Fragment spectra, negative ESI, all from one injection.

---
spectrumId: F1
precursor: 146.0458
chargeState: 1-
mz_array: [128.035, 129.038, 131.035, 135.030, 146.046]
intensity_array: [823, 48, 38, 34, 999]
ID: The ion is C5H8NO4-. Possibly formed in the source. (p = 1.00).
Annotated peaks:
  146.046: precursor
  128.035: C5H6NO3- loss of H2O

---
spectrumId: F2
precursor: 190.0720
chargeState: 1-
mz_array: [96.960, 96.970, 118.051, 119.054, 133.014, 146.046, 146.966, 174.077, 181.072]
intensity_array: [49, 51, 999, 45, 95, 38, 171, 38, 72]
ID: Ion C7H12NO5-, likely [M-H]- of C7H13NO5; structure open. (p = 0.96).
Annotated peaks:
  133.014: C4H5O5- loss of C3H7N
  118.051: C4H8NO3- loss of C3H4O2

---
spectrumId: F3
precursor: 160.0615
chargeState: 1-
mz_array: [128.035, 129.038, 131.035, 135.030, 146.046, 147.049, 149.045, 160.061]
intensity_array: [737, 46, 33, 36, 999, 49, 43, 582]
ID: Ion C6H10NO4-, likely [M-H]- of C6H11NO4; structure open. (p = 0.80).
Candidates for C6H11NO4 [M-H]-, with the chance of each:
  Glutamic acid gamma methyl ester, COC(=O)CCC(N)C(=O)O, p=0.11
  methyl glutamate, COC(=O)C(N)CCC(=O)O, p=0.11
  other, p=0.78
Annotated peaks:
  160.061: precursor
  146.046: C5H8NO4- loss of CH2
  128.035: C5H6NO3- loss of CH4O

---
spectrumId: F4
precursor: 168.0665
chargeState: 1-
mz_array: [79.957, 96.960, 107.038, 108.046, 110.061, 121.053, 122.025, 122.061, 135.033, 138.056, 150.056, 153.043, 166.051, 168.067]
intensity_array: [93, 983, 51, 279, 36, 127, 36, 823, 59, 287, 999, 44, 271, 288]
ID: The ion is C8H10NO3-. Likely class: Pyridines and derivatives. (p = 1.00).
Annotated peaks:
  168.067: precursor
  150.056: C8H8NO2- loss of H2O
  138.056: C7H8NO2- loss of CH2O
  122.061: C7H8NO- loss of CH2O2
  121.053: C7H7NO-•
  108.046: C6H6NO- loss of C2H4O2

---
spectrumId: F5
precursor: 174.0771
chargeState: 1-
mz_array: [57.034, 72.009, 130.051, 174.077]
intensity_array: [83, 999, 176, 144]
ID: Ion C7H12NO4-, likely [M-H]- of C7H13NO4; structure open. (p = 0.92).
Annotated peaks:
  174.077: precursor
  130.051: C5H8NO3- loss of C2H4O
  72.009: C2H2NO2- loss of C5H10O2
  57.034: C3H5O- loss of C4H7NO3

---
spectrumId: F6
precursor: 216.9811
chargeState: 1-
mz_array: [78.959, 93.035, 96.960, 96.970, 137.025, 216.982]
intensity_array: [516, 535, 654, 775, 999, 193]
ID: Ion C7H5O6S-, likely [M-H]- of C7H6O6S; structure open. (p = 0.99).
Candidates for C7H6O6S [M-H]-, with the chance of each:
  sulfo 4-hydroxybenzoate, O=C(OS(=O)(=O)O)c1ccc(O)cc1, p=0.34
  sulfo 2-hydroxybenzoate, O=C(OS(=O)(=O)O)c1ccccc1O, p=0.16
  4-Hydroxybenzoic acid sulfate, O=C(O)c1ccc(OS(=O)(=O)O)cc1, p=0.03
  other, p=0.47
Annotated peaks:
  216.982: precursor
  137.025: C7H5O3- loss of SO3
  96.960: HO4S- loss of C7H4O2
  93.035: C6H5O- loss of CO5S

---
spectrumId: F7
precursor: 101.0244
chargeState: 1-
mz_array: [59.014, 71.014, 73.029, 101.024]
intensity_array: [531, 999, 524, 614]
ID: The ion is C4H5O3-. Possibly formed in the source. (p = 1.00).
Annotated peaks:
  101.024: precursor
  73.029: C3H5O2- loss of CO
  71.014: C3H3O2- loss of CH2O
  59.014: C2H3O2- loss of C2H2O

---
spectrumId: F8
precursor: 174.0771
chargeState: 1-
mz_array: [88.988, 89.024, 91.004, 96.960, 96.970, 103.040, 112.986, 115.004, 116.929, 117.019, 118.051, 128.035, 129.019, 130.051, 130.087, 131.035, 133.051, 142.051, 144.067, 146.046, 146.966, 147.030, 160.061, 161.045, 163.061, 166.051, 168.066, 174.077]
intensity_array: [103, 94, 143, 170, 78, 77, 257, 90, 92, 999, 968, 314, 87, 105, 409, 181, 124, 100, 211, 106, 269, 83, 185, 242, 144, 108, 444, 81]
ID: The ion is C7H12NO4-. Likely class: Carboxylic acids and derivatives. (p = 0.99).
Annotated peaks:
  174.077: precursor
  160.061: C6H10NO4- loss of CH2
  146.046: C5H8NO4- loss of C2H4
  144.067: C6H10NO3- loss of CH2O
  142.051: C6H8NO3- loss of CH4O
  133.051: C5H9O4- loss of C2H3N
  131.035: C5H7O4- loss of C2H5N
  130.087: C6H12NO2- loss of CO2
  130.051: C5H8NO3- loss of C2H4O
  129.019: C5H5O4- loss of C2H7N
  128.035: C5H6NO3- loss of C2H6O
  118.051: C4H8NO3- loss of C3H4O
  117.019: C4H5O4- loss of C3H7N
  115.004: C4H3O4- loss of C3H9N
  103.040: C4H7O3- loss of C3H5NO
  91.004: C2H3O4- loss of C5H9N
  89.024: C3H5O3- loss of C4H7NO
  88.988: C2HO4- loss of C5H11N

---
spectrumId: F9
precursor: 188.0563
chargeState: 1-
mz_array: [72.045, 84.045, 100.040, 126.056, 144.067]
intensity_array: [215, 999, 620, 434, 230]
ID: Ion C7H10NO5-, likely [M-H]- of C7H11NO5; structure open. (p = 0.98).
Candidates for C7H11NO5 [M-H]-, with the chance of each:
  CC(=O)C(=O)NC(C(=O)O)C(C)O (in silico), p=0.19
  N-acetyl-dl-glutamic acid, CC(=O)NC(CCC(=O)O)C(=O)O, p=0.04
  other, p=0.77
Annotated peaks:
  144.067: C6H10NO3- loss of CO2
  126.056: C6H8NO2- loss of CH2O3
  100.040: C4H6NO2- loss of C3H4O3
  84.045: C4H6NO- loss of C3H4O4
  72.045: C3H6NO- loss of C4H4O4

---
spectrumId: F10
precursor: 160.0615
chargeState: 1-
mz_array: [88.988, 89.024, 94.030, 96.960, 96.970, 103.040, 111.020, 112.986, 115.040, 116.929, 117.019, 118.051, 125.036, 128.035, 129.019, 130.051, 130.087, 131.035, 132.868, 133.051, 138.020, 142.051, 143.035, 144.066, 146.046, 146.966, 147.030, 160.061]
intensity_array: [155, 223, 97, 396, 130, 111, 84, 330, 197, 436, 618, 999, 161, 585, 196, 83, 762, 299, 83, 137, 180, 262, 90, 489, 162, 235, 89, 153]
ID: Ion C6H10NO4-, likely [M-H]- of C6H11NO4; structure open. (p = 0.90).
Candidates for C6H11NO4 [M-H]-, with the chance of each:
  Glutamic acid gamma methyl ester, COC(=O)CCC(N)C(=O)O, p=0.26
  4-[acetyl(hydroxy)amino]butanoic acid, CC(=O)N(O)CCCC(=O)O, p=0.07
  methyl glutamate, COC(=O)C(N)CCC(=O)O, p=0.05
  other, p=0.62
Annotated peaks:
  160.061: precursor
  146.046: C5H8NO4- loss of CH2
  143.035: C6H7O4- loss of NH3
  142.051: C6H8NO3- loss of H2O
  133.051: C5H9O4- loss of HCN
  131.035: C5H7O4- loss of CH3N
  130.051: C5H8NO3- loss of CH2O
  129.019: C5H5O4- loss of CH5N
  128.035: C5H6NO3- loss of CH4O
  118.051: C4H8NO3- loss of C2H2O
  117.019: C4H5O4- loss of C2H5N
  115.040: C5H7O3- loss of CH3NO
  103.040: C4H7O3- loss of C2H3NO
  94.030: C5H4NO- loss of CH6O3
  89.024: C3H5O3- loss of C3H5NO
  88.988: C2HO4- loss of C4H9N

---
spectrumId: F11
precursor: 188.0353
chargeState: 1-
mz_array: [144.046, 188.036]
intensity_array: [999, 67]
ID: Ion C10H6NO3-, likely [M-H]- of C10H7NO3; structure open. (p = 0.99).
Candidates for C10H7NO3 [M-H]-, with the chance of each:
  Kynurenic acid, O=C(O)c1cc(=O)c2ccccc2[nH]1, p=0.36
  4-oxo-1H-quinoline-3-carboxylic acid, O=C(O)c1cnc2ccccc2c1O, p=0.04
  other, p=0.60
Annotated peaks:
  188.036: precursor
  144.046: C9H6NO- loss of CO2

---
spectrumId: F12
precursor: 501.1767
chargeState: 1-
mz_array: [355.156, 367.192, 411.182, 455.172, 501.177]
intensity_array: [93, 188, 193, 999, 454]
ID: The ion is C26H29O10-. Likely class: Furopyrans. (p = 1.00).
Annotated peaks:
  501.177: precursor
  455.172: C25H27O8- loss of CH2O2
  411.182: C24H27O6- loss of C2H2O4
  367.192: C23H27O4- loss of C3H2O6
  355.156: C21H23O5- loss of C5H6O5

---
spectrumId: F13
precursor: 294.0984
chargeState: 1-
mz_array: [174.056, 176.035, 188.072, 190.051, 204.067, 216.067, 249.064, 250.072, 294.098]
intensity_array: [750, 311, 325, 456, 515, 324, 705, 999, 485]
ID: Ion C14H16NO6-, likely [M-H]- of C14H17NO6; structure open. (p = 0.95).
Annotated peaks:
  294.098: precursor
  250.072: C12H12NO5- loss of C2H4O
  249.064: C12H11NO5-•
  216.067: C12H10NO3- loss of C2H6O3
  204.067: C11H10NO3- loss of C3H6O3
  190.051: C10H8NO3- loss of C4H8O3
  188.072: C11H10NO2- loss of C3H6O4
  176.035: C9H6NO3- loss of C5H10O3
  174.056: C10H8NO2- loss of C4H8O4

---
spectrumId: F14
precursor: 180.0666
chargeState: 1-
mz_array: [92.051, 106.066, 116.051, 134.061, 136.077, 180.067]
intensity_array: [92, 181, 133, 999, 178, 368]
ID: The ion is C9H10NO3-. (p = 1.00).
Annotated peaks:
  180.067: precursor
  136.077: C8H10NO- loss of CO2
  134.061: C8H8NO- loss of CH2O2
  116.051: C8H6N- loss of CH2O2 + H2O
  106.066: C7H8N- loss of C2H2O3
  92.051: C6H6N- loss of C3H4O3

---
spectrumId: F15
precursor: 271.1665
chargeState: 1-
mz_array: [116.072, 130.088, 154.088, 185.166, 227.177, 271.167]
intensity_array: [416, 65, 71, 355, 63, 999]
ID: Ion C13H23N2O4-, likely [M-H]- of C13H24N2O4; structure open. Likely class: Carboxylic acids and derivatives. (p = 1.00).
Candidates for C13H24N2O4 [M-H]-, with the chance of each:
  CC(=O)NC(CC(C)C)C(=O)NC(C(=O)O)C(C)C, p=0.17
  CCC(C)C(NC(C)=O)C(=O)NC(C(=O)O)C(C)C (in silico), p=0.07
  2-(6-acetamidohexanoylamino)-3-methylbutanoic acid, CC(=O)NCCCCCC(=O)NC(C(=O)O)C(C)C, p=0.06
  other, p=0.70
Annotated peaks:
  271.167: precursor
  227.177: C12H23N2O2- loss of CO2
  185.166: C10H21N2O- loss of C3H2O3
  154.088: C8H12NO2- loss of C5H11NO2
  130.088: C6H12NO2- loss of C7H11NO2
  116.072: C5H10NO2- loss of C8H13NO2

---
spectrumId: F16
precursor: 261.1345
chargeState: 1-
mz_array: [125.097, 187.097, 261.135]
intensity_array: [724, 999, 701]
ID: The ion is C12H21O6-. Likely class: Hydroxy acids and derivatives. (p = 1.00).
Annotated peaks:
  261.135: precursor
  187.097: C9H15O4- loss of C3H6O2
  125.097: C8H13O- loss of C4H8O5

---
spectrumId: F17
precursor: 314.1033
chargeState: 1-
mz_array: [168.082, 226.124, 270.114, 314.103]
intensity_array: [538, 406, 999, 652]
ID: Ion C17H16NO5-, likely [M-H]- of C17H17NO5; structure open. (p = 0.98).
Annotated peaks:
  314.103: precursor
  270.114: C16H16NO3- loss of CO2
  226.124: C15H16NO- loss of C2O4
  168.082: C12H10N- loss of C5H6O5

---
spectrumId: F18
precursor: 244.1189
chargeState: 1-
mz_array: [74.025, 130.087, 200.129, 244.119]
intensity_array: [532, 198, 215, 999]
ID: Ion C11H18NO5-, likely [M-H]- of C11H19NO5; structure open. Likely class: Carboxylic acids and derivatives. (p = 0.96).
Annotated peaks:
  244.119: precursor
  200.129: C10H18NO3- loss of CO2
  130.087: C6H12NO2- loss of C5H6O3
  74.025: C2H4NO2- loss of C9H14O3

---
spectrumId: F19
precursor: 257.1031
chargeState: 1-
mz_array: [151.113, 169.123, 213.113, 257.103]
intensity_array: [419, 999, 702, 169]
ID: Ion C12H17O6-, likely [M-H]- of C12H18O6; structure open. (p = 0.99).
Annotated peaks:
  257.103: precursor
  213.113: C11H17O4- loss of CO2
  169.123: C10H17O2- loss of C2O4
  151.113: C10H15O- loss of C2H2O5

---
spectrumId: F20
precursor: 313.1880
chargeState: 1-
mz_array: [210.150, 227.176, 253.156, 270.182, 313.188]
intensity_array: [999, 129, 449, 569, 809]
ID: Ion C14H25N4O4-, likely [M-H]- of C14H26N4O4; structure open. (p = 0.94).
Candidates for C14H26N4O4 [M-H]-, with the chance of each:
  NC(=O)NC(=O)CCCCCCCCCCC(=O)NC(N)=O (in silico), p=0.11
  other, p=0.89
Annotated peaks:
  313.188: precursor
  270.182: C13H24N3O3- loss of HNCO
  253.156: C13H21N2O3- loss of CH4N2O
  227.176: C12H23N2O2- loss of C2H2N2O2
  210.150: C12H20NO2- loss of C2H5N3O2

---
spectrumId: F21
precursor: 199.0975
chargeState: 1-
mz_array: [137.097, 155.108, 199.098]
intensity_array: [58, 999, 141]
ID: Ion C10H15O4-, likely [M-H]- of C10H16O4; structure open. (p = 1.00).
Candidates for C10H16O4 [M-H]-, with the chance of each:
  2,7-dimethyloct-4-enedioic acid, CC(CC=CCC(C)C(=O)O)C(=O)O, p=0.11
  2,6R-Dimethyl-2E-octen-1,8-dioic acid, CC(=CCCC(C)CC(=O)O)C(=O)O, p=0.07
  other, p=0.82
Annotated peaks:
  199.098: precursor
  155.108: C9H15O2- loss of CO2
  137.097: C9H13O- loss of CH2O3

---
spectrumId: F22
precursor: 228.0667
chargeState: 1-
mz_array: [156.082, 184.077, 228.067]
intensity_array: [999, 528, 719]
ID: Ion C13H10NO3-, likely [M-H]- of C13H11NO3; structure open. (p = 0.99).
Annotated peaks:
  228.067: precursor
  184.077: C12H10NO- loss of CO2
  156.082: C11H10N- loss of C2O3
